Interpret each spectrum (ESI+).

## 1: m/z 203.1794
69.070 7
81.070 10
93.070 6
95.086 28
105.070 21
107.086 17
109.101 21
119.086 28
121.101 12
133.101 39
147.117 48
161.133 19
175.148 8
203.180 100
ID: Composition C15H23+; not identified further. Retention time: 6.1 min.
Assigned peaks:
  69.070 = C5H9+
  81.070 = C6H9+
  93.070 = C7H9+
  95.086 = C7H11+
  105.070 = C8H9+ (C7H14 lost)
  107.086 = C8H11+ (C7H12 lost)
  109.101 = C8H13+ (C7H10 lost)
  119.086 = C9H11+ (C6H12 lost)
  147.117 = C11H15+ (C4H8 lost)
  161.133 = C12H17+ (C3H6 lost)
  175.148 = C13H19+ (C2H4 lost)
  203.180 = C15H23+ (precursor)

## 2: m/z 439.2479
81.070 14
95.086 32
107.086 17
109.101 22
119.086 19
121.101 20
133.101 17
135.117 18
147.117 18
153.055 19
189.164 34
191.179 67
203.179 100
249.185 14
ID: Tentative composition C27H35O5+. Likely class: Prenol lipids. Retention time: 6.0 min.
Assigned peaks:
  81.070 = C6H9+
  95.086 = C7H11+
  107.086 = C8H11+
  109.101 = C8H13+
  119.086 = C9H11+
  147.117 = C11H15+
  153.055 = C8H9O3+
  189.164 = C14H21+
  191.179 = C14H23+
  203.179 = C15H23+
  249.185 = C16H25O2+

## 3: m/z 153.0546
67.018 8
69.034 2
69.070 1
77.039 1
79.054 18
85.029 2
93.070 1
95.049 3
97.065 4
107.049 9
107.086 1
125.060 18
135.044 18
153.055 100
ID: Composition C8H9O3+; not identified further. Co-elutes with scan 2, which gives this ion as a fragment: possibly formed in the source. Retention time: 6.1 min.
Assigned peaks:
  67.018 = C4H3O+ (C4H6O2 lost)
  69.034 = C4H5O+ (C4H4O2 lost)
  79.054 = C6H7+ (C2H2O3 lost)
  85.029 = C4H5O2+ (C4H4O lost)
  95.049 = C6H7O+ (C2H2O2 lost)
  97.065 = C6H9O+ (C2O2 lost)
  107.049 = C7H7O+ (CH2O2 lost)
  125.060 = C7H9O2+ (CO lost)
  135.044 = C8H7O2+ (H2O lost)
  153.055 = C8H9O3+ (precursor)

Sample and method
Source given for the study: environmental samples
Acquired on: Q Exactive
Study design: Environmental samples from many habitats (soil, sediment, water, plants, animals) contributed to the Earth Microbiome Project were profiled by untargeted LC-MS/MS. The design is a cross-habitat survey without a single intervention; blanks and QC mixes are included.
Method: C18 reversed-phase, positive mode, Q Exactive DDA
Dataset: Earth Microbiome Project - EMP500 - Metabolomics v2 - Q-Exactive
